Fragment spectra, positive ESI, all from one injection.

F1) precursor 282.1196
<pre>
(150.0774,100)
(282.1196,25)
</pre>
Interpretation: The ion is C11H16N5O4+. (p = 0.97). CE 30.
Annotated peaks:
282.1196 = precursor
150.0774 = C6H8N5+

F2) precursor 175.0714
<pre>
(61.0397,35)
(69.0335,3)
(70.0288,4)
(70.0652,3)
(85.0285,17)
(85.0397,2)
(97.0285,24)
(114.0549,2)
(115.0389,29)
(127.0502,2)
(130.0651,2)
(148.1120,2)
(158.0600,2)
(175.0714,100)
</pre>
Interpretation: The ion is C6H11N2O4+. (p = 0.99). CE 30.
Possible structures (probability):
0.18 [(3R,4S,5R)-3,4-dihydroxy-5-(hydroxymethyl)oxolan-2-yl]urea, NC(=O)NC1OC(CO)C(O)C1O as [M+H-H2O]+
0.16 NC1=NC2OC(CO)C(O)C2O1 as [M+H]+
0.08 NC1=NC2OCC(O)(CO)C2O1 as [M+H]+
0.05 NC1=NC2OCC(O)C(O)C2O1 as [M+H]+
0.53 something else
Annotated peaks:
175.0714 = precursor
127.0502 = C5H7N2O2+ loss of CH4O2
115.0389 = C5H7O3+ loss of CH4N2O
114.0549 = C5H8NO2+ loss of CH3NO2
97.0285 = C5H5O2+ loss of CH6N2O2
85.0397 = C3H5N2O+ loss of C3H6O3
85.0285 = C4H5O2+ loss of C2H6N2O2
70.0652 = C4H8N+
70.0288 = C3H4NO+
69.0335 = C4H5O+

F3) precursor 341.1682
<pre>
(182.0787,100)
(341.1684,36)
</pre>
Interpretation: The ion is C14H26N2NaO6+. Class: Carboxylic acids and derivatives. (p = 0.95). CE 30.
Annotated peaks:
341.1684 = precursor
182.0787 = C7H13NNaO3+

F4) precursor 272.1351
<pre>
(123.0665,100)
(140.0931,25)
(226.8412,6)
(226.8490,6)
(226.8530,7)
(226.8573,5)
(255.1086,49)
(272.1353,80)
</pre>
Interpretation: C10H18N5O4+; most likely C10H17N5O4 as [M+H]+. No structure assigned. Class: Purine nucleosides. (p = 0.98). CE 30.
Annotated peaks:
272.1353 = precursor
255.1086 = C10H15N4O4+ loss of NH3
140.0931 = C5H10N5+
123.0665 = C5H7N4+

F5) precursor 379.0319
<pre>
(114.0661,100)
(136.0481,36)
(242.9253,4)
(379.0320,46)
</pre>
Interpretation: Not annotated. CE 30.

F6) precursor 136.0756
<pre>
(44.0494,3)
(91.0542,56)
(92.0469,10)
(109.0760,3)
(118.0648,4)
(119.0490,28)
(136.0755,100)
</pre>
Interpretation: The ion is C8H10NO+. (p = 1.00). CE 30.
Annotated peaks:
136.0755 = precursor
119.0490 = C8H7O+ loss of NH3
118.0648 = C8H8N+ loss of H2O
91.0542 = C7H7+ loss of CH3NO
44.0494 = C2H6N+ loss of C6H4O

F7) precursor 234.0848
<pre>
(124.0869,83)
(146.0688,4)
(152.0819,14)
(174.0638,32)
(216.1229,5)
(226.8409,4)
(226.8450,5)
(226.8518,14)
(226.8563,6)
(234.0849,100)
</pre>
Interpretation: C9H13N3NaO3+; most likely C9H13N3O3 as [M+Na]+. No structure assigned. Class: Carboxylic acids and derivatives. (p = 0.97). CE 30.
Annotated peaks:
234.0849 = precursor
174.0638 = C7H9N3NaO+ loss of C2H4O2
152.0819 = C7H10N3O+ loss of C2H3NaO2
146.0688 = C6H9N3Na+ loss of C3H4O3
124.0869 = C6H10N3+

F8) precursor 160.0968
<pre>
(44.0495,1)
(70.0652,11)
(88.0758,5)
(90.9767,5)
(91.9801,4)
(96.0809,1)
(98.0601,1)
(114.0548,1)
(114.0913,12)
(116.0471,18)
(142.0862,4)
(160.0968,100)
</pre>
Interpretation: Tentative composition C7H14NO3+. Class: Carboxylic acids and derivatives. Another ion of the same compound would help confirm this. (p = 0.76). CE 30.
Annotated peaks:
160.0968 = precursor
142.0862 = C7H12NO2+ loss of H2O
114.0913 = C6H12NO+ loss of CH2O2
114.0548 = C5H8NO2+ loss of C2H6O
98.0601 = C5H8NO+ loss of C2H6O2
96.0809 = C6H10N+ loss of CH2O2 + H2O
88.0758 = C4H10NO+ loss of C3H4O2
70.0652 = C4H8N+ loss of C3H6O3
44.0495 = C2H6N+

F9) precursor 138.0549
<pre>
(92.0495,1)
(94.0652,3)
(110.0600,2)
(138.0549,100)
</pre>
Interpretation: The ion is C7H8NO2+. Class: Pyridines and derivatives. (p = 1.00). CE 30.
Annotated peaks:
138.0549 = precursor
110.0600 = C6H8NO+ loss of CO
94.0652 = C6H8N+ loss of CO2
92.0495 = C6H6N+ loss of CH2O2

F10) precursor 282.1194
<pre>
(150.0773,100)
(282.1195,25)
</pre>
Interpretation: The ion is C11H16N5O4+. (p = 1.00). CE 30.
Annotated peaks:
282.1195 = precursor
150.0773 = C6H8N5+

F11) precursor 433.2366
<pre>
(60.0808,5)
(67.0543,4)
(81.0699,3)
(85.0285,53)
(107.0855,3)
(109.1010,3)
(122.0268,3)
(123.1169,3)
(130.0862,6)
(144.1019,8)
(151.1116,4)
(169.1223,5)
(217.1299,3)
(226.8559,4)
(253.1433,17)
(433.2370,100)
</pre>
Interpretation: C20H37N2O6S+; most likely C20H36N2O6S as [M+H]+. No structure assigned. (p = 0.92). CE 30.
Possible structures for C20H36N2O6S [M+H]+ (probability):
0.14 CCCCCC=CC(CC(=O)OC(CC(=O)[O-])C[N+](C)(C)C)SCC(N)C(=O)O (in silico)
0.03 CCCCCC=CC(CC(=O)OC(CCC(=O)[O-])[N+](C)(C)C)SCC(N)C(=O)O (in silico)
0.83 something else
Annotated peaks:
433.2370 = precursor
253.1433 = C14H21O4+
169.1223 = C10H17O2+
151.1116 = C10H15O+
144.1019 = C7H14NO2+
130.0862 = C6H12NO2+
123.1169 = C9H15+
122.0268 = C3H8NO2S+
109.1010 = C8H13+
107.0855 = C8H11+
85.0285 = C4H5O2+
81.0699 = C6H9+
67.0543 = C5H7+
60.0808 = C3H10N+

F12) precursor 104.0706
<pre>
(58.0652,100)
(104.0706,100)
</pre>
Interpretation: C4H10NO2+; most likely C4H9NO2 as [M+H]+. No structure assigned. Class: Carboxylic acids and derivatives. (p = 0.93). CE 30.
Possible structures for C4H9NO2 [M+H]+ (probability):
0.26 3-amino-1-hydroxybutan-2-one, CC(N)C(=O)CO
0.07 2-(dimethylamino)-2-hydroxyacetaldehyde, CN(C)C(O)C=O
0.07 N-Ethylglycine, CCNCC(=O)O
0.60 something else
Annotated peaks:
104.0706 = precursor
58.0652 = C3H8N+ loss of CH2O2
